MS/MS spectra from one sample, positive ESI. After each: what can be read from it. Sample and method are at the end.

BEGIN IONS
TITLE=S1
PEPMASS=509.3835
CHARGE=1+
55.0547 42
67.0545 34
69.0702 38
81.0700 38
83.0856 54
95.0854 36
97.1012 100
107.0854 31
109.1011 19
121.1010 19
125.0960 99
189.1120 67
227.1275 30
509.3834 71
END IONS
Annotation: Tentative composition C30H53O6+. (p = 0.59). RT 8.6 min.
Peak assignments: 55.0547: C4H7+; 67.0545: C5H7+; 69.0702: C5H9+; 81.0700: C6H9+; 83.0856: C6H11+; 95.0854: C7H11+; 97.1012: C7H13+; 107.0854: C8H11+; 109.1011: C8H13+; 121.1010: C9H13+; 125.0960: C8H13O+; 189.1120: C9H17O4+; 227.1275: C12H19O4+; 509.3834: C30H53O6+ (precursor)

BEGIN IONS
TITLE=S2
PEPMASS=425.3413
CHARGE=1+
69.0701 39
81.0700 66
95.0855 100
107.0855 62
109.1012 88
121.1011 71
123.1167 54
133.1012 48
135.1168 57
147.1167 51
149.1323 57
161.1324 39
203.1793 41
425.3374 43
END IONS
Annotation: Level 3: related to the [M+H-H2O]+ ion of Beta-Boswellic acid, CC1CCC2(C)CCC3(C)C(=CCC4C5(C)CCC(O)C(C)(C(=O)O)C5CCC43C)C2C1C, with -CH2 (-14.0157 Da). Ion formula C29H45O2+. Treat the relationship as a lead only. RT 8.6 min.
Peak assignments: 69.0701: C5H9+; 81.0700: C6H9+; 95.0855: C7H11+; 107.0855: C8H11+; 109.1012: C8H13+; 121.1011: C9H13+; 123.1167: C9H15+; 133.1012: C10H13+; 135.1168: C10H15+; 147.1167: C11H15+; 149.1323: C11H17+; 161.1324: C12H17+; 203.1793: C15H23+; 425.3374: C29H45O2+ (precursor)

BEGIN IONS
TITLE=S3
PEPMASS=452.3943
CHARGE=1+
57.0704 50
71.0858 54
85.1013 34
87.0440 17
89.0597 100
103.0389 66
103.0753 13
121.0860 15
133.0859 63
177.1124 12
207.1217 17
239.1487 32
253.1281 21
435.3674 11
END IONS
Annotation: C24H54NO6+; most likely C24H50O6 as [M+NH4]+. No structure assigned. (p = 0.93). RT 7.5 min.
Chance of each structure for C24H50O6 [M+NH4]+: CCCCCCCCCCCCCCOCCOCCOCCOCCOCCO, p=0.49; other, p=0.51
Peak assignments: 57.0704: C4H9+; 71.0858: C5H11+; 85.1013: C6H13+; 87.0440: C4H7O2+; 103.0389: C4H7O3+; 103.0753: C5H11O2+; 121.0860: C5H13O3+; 207.1217: C9H19O5+; 239.1487: C10H23O6+; 435.3674: C24H51O6+ (loss of NH3)

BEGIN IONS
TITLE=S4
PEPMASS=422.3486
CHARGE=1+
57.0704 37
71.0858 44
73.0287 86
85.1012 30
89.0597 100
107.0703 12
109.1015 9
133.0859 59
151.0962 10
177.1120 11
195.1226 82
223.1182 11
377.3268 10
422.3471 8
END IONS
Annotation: C22H48NO6+; most likely C22H44O6 as [M+NH4]+. No structure assigned. Class: Carboxylic acids and derivatives. (p = 0.93). RT 8.1 min.
Chance of each structure for C22H44O6 [M+NH4]+: CCCCCCCCCCCCCOCCOCCOCCOCCOC=O (in silico), p=0.20; other, p=0.80
Peak assignments: 57.0704: C4H9+; 71.0858: C5H11+; 73.0287: C3H5O2+; 85.1012: C6H13+; 107.0703: C4H11O3+; 109.1015: C8H13+; 151.0962: C6H15O4+; 195.1226: C8H19O5+; 223.1182: C9H19O6+ (loss of C13H29N); 377.3268: C21H45O5+ (loss of CH3NO); 422.3471: C22H48NO6+ (precursor)

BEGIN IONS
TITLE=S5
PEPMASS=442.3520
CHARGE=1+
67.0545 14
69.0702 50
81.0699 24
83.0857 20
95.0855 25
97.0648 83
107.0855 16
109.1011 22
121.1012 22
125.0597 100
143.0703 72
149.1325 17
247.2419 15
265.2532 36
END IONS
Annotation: C25H48NO5+; most likely C25H44O5 as [M+NH4]+. No structure assigned. (p = 0.99). RT 8.5 min.
Peak assignments: 67.0545: C5H7+; 69.0702: C5H9+; 81.0699: C6H9+; 83.0857: C6H11+; 95.0855: C7H11+; 97.0648: C6H9O+; 107.0855: C8H11+; 109.1011: C8H13+; 121.1012: C9H13+; 125.0597: C7H9O2+; 143.0703: C7H11O3+; 149.1325: C11H17+; 247.2419: C18H31+ (loss of C7H17NO5); 265.2532: C18H33O+ (loss of C7H15NO4)

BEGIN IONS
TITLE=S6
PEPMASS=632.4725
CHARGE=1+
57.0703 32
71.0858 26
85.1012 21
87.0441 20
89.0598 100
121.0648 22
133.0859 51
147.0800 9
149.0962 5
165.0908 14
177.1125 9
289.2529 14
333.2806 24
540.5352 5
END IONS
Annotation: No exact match. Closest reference: Nonoxynol-9, CCCCCCCCCc1ccc(OCCOCCOCCOCCOCCOCCOCCOCCOCCO)cc1 ([M+NH4]+ 634.4525), shifted by -1.9793 (+CH2 -O). Formula C34H62O9, [M+NH4]+. The scaffold is a hypothesis. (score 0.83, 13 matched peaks). RT 7.8 min.
Peak assignments: 57.0703: C4H9+; 71.0858: C5H11+; 85.1012: C6H13+; 87.0441: C4H7O2+; 121.0648: C8H9O+; 147.0800: C10H11O+; 149.0962: C10H13O+; 165.0908: C10H13O2+; 289.2529: C20H33O+

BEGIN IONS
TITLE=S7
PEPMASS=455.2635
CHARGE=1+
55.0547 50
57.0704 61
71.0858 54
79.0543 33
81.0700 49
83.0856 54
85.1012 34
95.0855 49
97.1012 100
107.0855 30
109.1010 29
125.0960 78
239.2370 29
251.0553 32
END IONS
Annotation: Tentative composition C24H39O8+. (p = 0.74). RT 8.5 min.
Peak assignments: 55.0547: C4H7+; 57.0704: C4H9+; 71.0858: C5H11+; 79.0543: C6H7+; 81.0700: C6H9+; 83.0856: C6H11+; 85.1012: C6H13+; 95.0855: C7H11+; 97.1012: C7H13+; 107.0855: C8H11+; 109.1010: C8H13+; 125.0960: C8H13O+; 239.2370: C16H31O+

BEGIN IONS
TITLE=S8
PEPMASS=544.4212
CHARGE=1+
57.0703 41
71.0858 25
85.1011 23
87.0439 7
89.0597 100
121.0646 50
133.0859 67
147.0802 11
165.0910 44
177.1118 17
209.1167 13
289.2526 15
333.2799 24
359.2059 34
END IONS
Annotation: C30H58NO7+; most likely C30H54O7 as [M+NH4]+. No structure assigned. Class: Benzene and substituted derivatives. (p = 0.98). RT 7.8 min.
Peak assignments: 57.0703: C4H9+; 71.0858: C5H11+; 85.1011: C6H13+; 87.0439: C4H7O2+; 121.0646: C8H9O+; 147.0802: C10H11O+; 165.0910: C10H13O2+; 209.1167: C12H17O3+; 289.2526: C20H33O+; 359.2059: C18H31O7+ (loss of C12H27N)

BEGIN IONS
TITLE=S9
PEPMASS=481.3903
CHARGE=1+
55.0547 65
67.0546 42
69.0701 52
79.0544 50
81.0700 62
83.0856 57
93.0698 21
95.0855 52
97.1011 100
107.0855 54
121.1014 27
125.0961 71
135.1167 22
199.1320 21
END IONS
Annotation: Composition C29H53O5+; not identified further. Class: Glycerolipids. (p = 0.93). RT 8.6 min.
Peak assignments: 55.0547: C4H7+; 67.0546: C5H7+; 69.0701: C5H9+; 79.0544: C6H7+; 81.0700: C6H9+; 83.0856: C6H11+; 93.0698: C7H9+; 95.0855: C7H11+; 97.1011: C7H13+; 107.0855: C8H11+; 121.1014: C9H13+; 125.0961: C8H13O+; 135.1167: C10H15+; 199.1320: C11H19O3+

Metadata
Source given for the study: environmental samples
MS platform: Q Exactive
Method: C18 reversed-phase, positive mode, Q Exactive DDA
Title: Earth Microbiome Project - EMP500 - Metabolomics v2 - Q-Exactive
